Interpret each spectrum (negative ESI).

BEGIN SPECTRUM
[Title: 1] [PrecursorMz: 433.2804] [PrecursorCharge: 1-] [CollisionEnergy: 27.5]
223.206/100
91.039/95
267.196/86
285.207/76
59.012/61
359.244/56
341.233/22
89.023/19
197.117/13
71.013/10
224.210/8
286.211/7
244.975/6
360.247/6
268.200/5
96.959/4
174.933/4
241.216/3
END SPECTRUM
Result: Fragment formulas: 359.244 C19H35O6-, 341.233 C19H33O5-, 285.207 C16H29O4-, 267.196 C16H27O3-, 223.206 C15H27O-. The ion is C22H41O8-. Class: Glycerolipids. Confidence 0.99.

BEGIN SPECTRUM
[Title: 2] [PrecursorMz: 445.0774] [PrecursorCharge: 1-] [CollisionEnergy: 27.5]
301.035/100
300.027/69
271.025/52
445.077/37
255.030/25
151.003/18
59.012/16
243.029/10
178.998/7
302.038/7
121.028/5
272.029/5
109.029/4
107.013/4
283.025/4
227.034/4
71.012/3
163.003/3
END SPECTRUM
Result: Ion C21H17O11-, likely [M-H]- of C21H18O11; structure open. Class: Flavonoids. Confidence 0.99.

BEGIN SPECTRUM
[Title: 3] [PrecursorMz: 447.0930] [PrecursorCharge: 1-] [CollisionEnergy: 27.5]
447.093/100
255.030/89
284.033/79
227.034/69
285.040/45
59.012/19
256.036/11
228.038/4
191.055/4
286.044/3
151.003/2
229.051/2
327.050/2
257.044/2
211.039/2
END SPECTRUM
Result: Losses: C6H10O5 (an anhydrohexose) to 285.040. [M-H]- of Kaempferol-3-O-glucoside (C21H20O11); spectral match. O=c1c(OC2OC(CO)C(O)C(O)C2O)c(-c2ccc(O)cc2)oc2cc(O)cc(O)c12 No standard was run, so an isomer is possible. Belongs to Phenylpropanoids and polyketides > Flavonoids.

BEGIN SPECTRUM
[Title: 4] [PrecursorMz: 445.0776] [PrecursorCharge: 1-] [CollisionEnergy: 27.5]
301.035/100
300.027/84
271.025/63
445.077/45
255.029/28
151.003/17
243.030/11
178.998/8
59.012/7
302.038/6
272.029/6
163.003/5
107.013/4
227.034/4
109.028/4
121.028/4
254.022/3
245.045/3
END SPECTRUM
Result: Ion C21H17O11-, likely [M-H]- of C21H18O11; structure open. Class: Flavonoids. Confidence 0.99.

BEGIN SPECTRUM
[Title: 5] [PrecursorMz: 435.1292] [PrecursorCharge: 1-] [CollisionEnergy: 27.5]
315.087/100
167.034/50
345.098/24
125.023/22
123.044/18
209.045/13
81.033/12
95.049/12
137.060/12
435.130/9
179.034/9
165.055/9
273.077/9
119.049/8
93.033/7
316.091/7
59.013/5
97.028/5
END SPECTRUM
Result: Main product ions: 345.098 C18H17O7-, 315.087 C17H15O6-, 209.045 C10H9O5-. Level 2: Nothofagin | C21H24O10 | [M-H]- | O=C(CCc1ccc(O)cc1)c1c(O)cc(O)c(C2OC(CO)C(O)C(O)C2O)c1O. Belongs to Phenylpropanoids and polyketides > Linear 1,3-diarylpropanoids.

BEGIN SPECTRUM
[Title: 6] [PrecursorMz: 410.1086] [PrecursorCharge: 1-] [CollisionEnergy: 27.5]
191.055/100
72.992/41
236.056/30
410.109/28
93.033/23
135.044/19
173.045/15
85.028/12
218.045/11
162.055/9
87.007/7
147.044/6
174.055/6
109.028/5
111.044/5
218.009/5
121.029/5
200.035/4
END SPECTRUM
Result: Assigned ions: 236.056 C11H10NO5-, 218.045 C11H8NO4-, 200.035 C11H6NO3-, 191.055 C7H11O6-. Ion C18H20NO10-, likely [M-H]- of C18H21NO10; structure open. Class: Organooxygen compounds. Confidence 0.98.

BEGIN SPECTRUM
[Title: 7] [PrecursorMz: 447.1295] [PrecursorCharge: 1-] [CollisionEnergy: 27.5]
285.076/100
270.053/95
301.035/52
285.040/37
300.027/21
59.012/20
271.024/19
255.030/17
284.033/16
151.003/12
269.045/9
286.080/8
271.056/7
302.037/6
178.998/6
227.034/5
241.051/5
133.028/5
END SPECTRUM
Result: Ion C22H23O10-, likely [M-H]- of C22H24O10; structure open. Confidence 0.99.

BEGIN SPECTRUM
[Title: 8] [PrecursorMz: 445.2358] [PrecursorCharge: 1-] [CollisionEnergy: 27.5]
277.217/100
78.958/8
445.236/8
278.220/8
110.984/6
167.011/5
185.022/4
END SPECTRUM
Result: Ion C22H38O7P-, likely [M-H]- of C22H39O7P; structure open. Class: Glycerophospholipids. Confidence 0.98.
Candidates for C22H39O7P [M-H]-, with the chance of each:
  CCC=CCC=CCC=CCCCCCCCC(=O)OCC(O)COP(=O)(O)OC (in silico) 13%
  CCC=CCC=CCC=CCCCCCCCC(=O)OC(CO)COP(=O)(O)OC (in silico) 4%
  not listed 83%

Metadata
Source given for the study: Wisteria sinensis
Instrument: Q Exactive
Title: Reference metabolome of Wisteria sinensis, several tissues, redundant spectra removed
